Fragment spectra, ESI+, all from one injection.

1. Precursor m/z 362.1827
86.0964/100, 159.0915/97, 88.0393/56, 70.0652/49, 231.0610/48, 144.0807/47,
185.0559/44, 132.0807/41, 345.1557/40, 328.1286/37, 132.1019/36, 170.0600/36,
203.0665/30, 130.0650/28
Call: C17H24N5O4+; most likely C17H23N5O4 as [M+H]+. No structure assigned. Likely class: Carboxylic acids and derivatives. It comes off at 164 s.
Ranked candidates for C17H23N5O4 [M+H]+: NC(=O)NCCCC(NC(=O)C(N)Cc1c[nH]c2ccccc12)C(=O)O (in silico) (22%); none of these (78%)
Peak formulas, by exact mass: 345.1557 = C17H21N4O4+ loss of NH3; 185.0559 = C7H9N2O4+; 170.0600 = C11H8NO+; 159.0915 = C10H11N2+; 144.0807 = C10H10N+; 132.1019 = C6H14NO2+; 132.0807 = C9H10N+; 130.0650 = C9H8N+; 88.0393 = C3H6NO2+; 86.0964 = C5H12N+; 70.0652 = C4H8N+

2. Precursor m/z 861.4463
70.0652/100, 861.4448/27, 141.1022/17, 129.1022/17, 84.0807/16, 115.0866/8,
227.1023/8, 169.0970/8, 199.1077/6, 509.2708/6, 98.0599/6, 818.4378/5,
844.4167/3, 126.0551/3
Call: C39H61N10O12+; most likely C39H60N10O12 as [M+H]+. No structure assigned. It comes off at 180 s.
Peak formulas, by exact mass: 861.4448 = C39H61N10O12+ precursor; 818.4378 = C38H60N9O11+ loss of HNCO; 227.1023 = C10H15N2O4+; 199.1077 = C9H15N2O3+; 169.0970 = C8H13N2O2+; 141.1022 = C7H13N2O+; 129.1022 = C6H13N2O+; 115.0866 = C5H11N2O+; 98.0599 = C5H8NO+; 84.0807 = C5H10N+; 70.0652 = C4H8N+

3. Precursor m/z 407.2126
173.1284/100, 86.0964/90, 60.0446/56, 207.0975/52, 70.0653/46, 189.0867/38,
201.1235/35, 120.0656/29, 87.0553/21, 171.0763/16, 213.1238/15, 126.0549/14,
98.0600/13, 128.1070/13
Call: C16H31N4O8+; most likely C16H30N4O8 as [M+H]+. No structure assigned. Likely class: Polypeptides. It comes off at 164 s.
Ranked candidates for C16H30N4O8 [M+H]+: CC(C)CC(NC(=O)C(N)CO)C(=O)NC(CO)C(=O)NC(C(=O)O)C(C)O (in silico) (12%); none of these (88%)
Peak formulas, by exact mass: 213.1238 = C10H17N2O3+; 207.0975 = C7H15N2O5+; 201.1235 = C9H17N2O3+; 189.0867 = C7H13N2O4+; 173.1284 = C8H17N2O2+; 171.0763 = C7H11N2O3+; 128.1070 = C7H14NO+; 126.0549 = C6H8NO2+; 120.0656 = C4H10NO3+; 98.0600 = C5H8NO+; 87.0553 = C3H7N2O+; 86.0964 = C5H12N+; 70.0653 = C4H8N+; 60.0446 = C2H6NO+

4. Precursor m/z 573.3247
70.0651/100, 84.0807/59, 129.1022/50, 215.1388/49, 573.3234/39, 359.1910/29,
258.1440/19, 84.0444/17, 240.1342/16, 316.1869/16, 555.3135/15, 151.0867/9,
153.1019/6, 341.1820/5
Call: C25H45N6O9+; most likely C25H44N6O9 as [M+H]+. No structure assigned. Likely class: Polypeptides. It comes off at 172 s.
Ranked candidates for C25H44N6O9 [M+H]+: CC(C)C(NC(=O)C1CCCN1C(=O)C(NC(=O)C(CCCCN)NC(=O)C(N)CCC(=O)O)C(C)O)C(=O)O (in silico) (15%); none of these (85%)
Peak formulas, by exact mass: 573.3234 = C25H45N6O9+ precursor; 555.3135 = C25H43N6O8+ loss of H2O; 359.1910 = C15H27N4O6+; 316.1869 = C14H26N3O5+; 258.1440 = C11H20N3O4+; 240.1342 = C11H18N3O3+; 215.1388 = C10H19N2O3+; 153.1019 = C8H13N2O+; 151.0867 = C8H11N2O+; 129.1022 = C6H13N2O+; 84.0807 = C5H10N+; 84.0444 = C4H6NO+; 70.0651 = C4H8N+

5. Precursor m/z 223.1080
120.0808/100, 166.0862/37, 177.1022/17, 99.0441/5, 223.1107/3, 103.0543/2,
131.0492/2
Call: The ion is C11H15N2O3+. Likely class: Carboxylic acids and derivatives. It comes off at 182 s.
Peak formulas, by exact mass: 177.1022 = C10H13N2O+ loss of CH2O2; 166.0862 = C9H12NO2+ loss of C2H3NO; 120.0808 = C8H10N+; 99.0441 = C5H7O2+

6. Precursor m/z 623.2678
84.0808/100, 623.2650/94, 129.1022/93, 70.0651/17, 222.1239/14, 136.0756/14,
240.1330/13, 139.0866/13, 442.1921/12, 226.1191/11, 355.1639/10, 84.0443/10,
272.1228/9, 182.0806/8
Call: C27H39N6O11+; most likely C27H38N6O11 as [M+H]+. No structure assigned. It comes off at 165 s.
Ranked candidates for C27H38N6O11 [M+H]+: NCCCCC(NC(=O)C1CCC(=O)N1)C(=O)NC(CC(=O)O)C(=O)NC(CO)C(=O)NC(Cc1ccc(O)cc1)C(=O)O (in silico) (20%); none of these (80%)
Peak formulas, by exact mass: 623.2650 = C27H39N6O11+ precursor; 442.1921 = C18H28N5O8+; 240.1330 = C9H16N6O2+•; 226.1191 = C10H16N3O3+; 222.1239 = C11H16N3O2+; 182.0806 = C9H12NO3+; 139.0866 = C7H11N2O+; 136.0756 = C8H10NO+; 129.1022 = C6H13N2O+; 84.0808 = C5H10N+; 84.0443 = C4H6NO+; 70.0651 = C4H8N+

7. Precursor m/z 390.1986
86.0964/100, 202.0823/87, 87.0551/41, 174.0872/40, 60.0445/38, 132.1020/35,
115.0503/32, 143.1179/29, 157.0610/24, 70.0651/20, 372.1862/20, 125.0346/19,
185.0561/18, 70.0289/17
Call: C15H28N5O7+; most likely C15H27N5O7 as [M+H]+. No structure assigned. Likely class: Polypeptides. It comes off at 165 s.
Ranked candidates for C15H27N5O7 [M+H]+: CC(C)CC(NC(=O)CNC(=O)C(CO)NC(=O)C(N)CC(N)=O)C(=O)O (in silico) (14%); CCC(C)C(NC(=O)CNC(=O)C(CO)NC(=O)C(N)CC(N)=O)C(=O)O (in silico) (5%); none of these (81%)
Peak formulas, by exact mass: 372.1862 = C15H26N5O6+ loss of H2O; 202.0823 = C7H12N3O4+; 185.0561 = C7H9N2O4+; 174.0872 = C6H12N3O3+; 157.0610 = C6H9N2O3+; 143.1179 = C7H15N2O+; 132.1020 = C6H14NO2+; 125.0346 = C5H5N2O2+; 115.0503 = C4H7N2O2+; 87.0551 = C3H7N2O+; 86.0964 = C5H12N+; 70.0651 = C4H8N+; 70.0289 = C3H4NO+; 60.0445 = C2H6NO+

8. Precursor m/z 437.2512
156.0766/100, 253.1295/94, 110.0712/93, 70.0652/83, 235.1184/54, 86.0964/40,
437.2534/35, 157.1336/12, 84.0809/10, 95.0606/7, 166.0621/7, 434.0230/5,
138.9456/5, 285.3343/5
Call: C20H33N6O5+; most likely C20H32N6O5 as [M+H]+. No structure assigned. Likely class: Polypeptides. It comes off at 163 s.
Ranked candidates for C20H32N6O5 [M+H]+: CCC(C)C(NC(=O)C(C)N)C(=O)N1CCCC1C(=O)NC(Cc1cnc[nH]1)C(=O)O (in silico) (8%); CC(C)CC(NC(=O)C(C)N)C(=O)N1CCCC1C(=O)NC(Cc1cnc[nH]1)C(=O)O (in silico) (7%); none of these (85%)
Peak formulas, by exact mass: 437.2534 = C20H33N6O5+ precursor; 253.1295 = C11H17N4O3+; 235.1184 = C11H15N4O2+; 157.1336 = C8H17N2O+; 156.0766 = C6H10N3O2+; 110.0712 = C5H8N3+; 95.0606 = C5H7N2+; 86.0964 = C5H12N+; 84.0809 = C5H10N+; 70.0652 = C4H8N+

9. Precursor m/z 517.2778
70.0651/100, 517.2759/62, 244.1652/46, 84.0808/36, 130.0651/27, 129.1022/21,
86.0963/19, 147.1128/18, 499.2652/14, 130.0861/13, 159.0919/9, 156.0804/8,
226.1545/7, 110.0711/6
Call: C25H37N6O6+; most likely C25H36N6O6 as [M+H]+. No structure assigned. Likely class: Polypeptides. It comes off at 180 s.
Ranked candidates for C25H36N6O6 [M+H]+: NCCCCC(NC(=O)C1CCCN1C(=O)C(CO)NC(=O)C(N)Cc1c[nH]c2ccccc12)C(=O)O (in silico) (20%); none of these (80%)
Peak formulas, by exact mass: 517.2759 = C25H37N6O6+ precursor; 499.2652 = C25H35N6O5+ loss of H2O; 244.1652 = C11H22N3O3+; 226.1545 = C11H20N3O2+; 159.0919 = C10H11N2+; 156.0804 = C11H10N+; 147.1128 = C6H15N2O2+; 130.0861 = C6H12NO2+; 130.0651 = C9H8N+; 129.1022 = C6H13N2O+; 110.0711 = C5H8N3+; 86.0963 = C5H12N+; 84.0808 = C5H10N+; 70.0651 = C4H8N+

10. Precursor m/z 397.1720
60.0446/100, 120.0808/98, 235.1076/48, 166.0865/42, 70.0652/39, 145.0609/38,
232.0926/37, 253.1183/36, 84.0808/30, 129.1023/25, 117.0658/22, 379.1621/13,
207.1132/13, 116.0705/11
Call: C17H25N4O7+; most likely C17H24N4O7 as [M+H]+. No structure assigned. Likely class: Polypeptides. It comes off at 180 s.
Ranked candidates for C17H24N4O7 [M+H]+: NC(CO)C(=O)NCC(=O)NC(CO)C(=O)NC(Cc1ccccc1)C(=O)O (in silico) (19%); NCC(=O)NC(CO)C(=O)NC(CO)C(=O)NC(Cc1ccccc1)C(=O)O (9%); none of these (72%)
Peak formulas, by exact mass: 379.1621 = C17H23N4O6+ loss of H2O; 253.1183 = C12H17N2O4+; 235.1076 = C12H15N2O3+; 232.0926 = C8H14N3O5+; 207.1132 = C11H15N2O2+; 166.0865 = C9H12NO2+; 145.0609 = C5H9N2O3+; 129.1023 = C6H13N2O+; 120.0808 = C8H10N+; 117.0658 = C4H9N2O2+; 116.0705 = C5H10NO2+; 84.0808 = C5H10N+; 70.0652 = C4H8N+; 60.0446 = C2H6NO+

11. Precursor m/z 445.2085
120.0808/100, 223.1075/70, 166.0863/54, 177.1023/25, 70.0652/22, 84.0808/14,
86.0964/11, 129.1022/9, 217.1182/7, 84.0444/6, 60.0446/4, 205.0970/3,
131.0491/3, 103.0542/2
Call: The ion is C22H29N4O6+. Likely class: Carboxylic acids and derivatives. It comes off at 178 s.
Peak formulas, by exact mass: 223.1075 = C11H15N2O3+; 217.1182 = C9H17N2O4+; 177.1023 = C10H13N2O+; 166.0863 = C9H12NO2+; 129.1022 = C6H13N2O+; 120.0808 = C8H10N+; 86.0964 = C5H12N+; 84.0808 = C5H10N+; 84.0444 = C4H6NO+; 70.0652 = C4H8N+

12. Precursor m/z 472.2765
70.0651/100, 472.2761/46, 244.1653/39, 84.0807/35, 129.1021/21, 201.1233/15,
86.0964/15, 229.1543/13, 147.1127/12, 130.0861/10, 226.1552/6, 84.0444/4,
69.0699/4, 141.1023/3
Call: The ion is C21H38N5O7+. Likely class: Polypeptides. It comes off at 168 s.
Peak formulas, by exact mass: 472.2761 = C21H38N5O7+ precursor; 244.1653 = C11H22N3O3+; 229.1543 = C11H21N2O3+; 226.1552 = C11H20N3O2+; 201.1233 = C9H17N2O3+; 147.1127 = C6H15N2O2+; 130.0861 = C6H12NO2+; 129.1021 = C6H13N2O+; 86.0964 = C5H12N+; 84.0807 = C5H10N+; 70.0651 = C4H8N+

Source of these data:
Source: Homo sapiens
Instrument: Q Exactive
Treatment: before Trikafta
Clinical group: cystic fibrosis
Dataset: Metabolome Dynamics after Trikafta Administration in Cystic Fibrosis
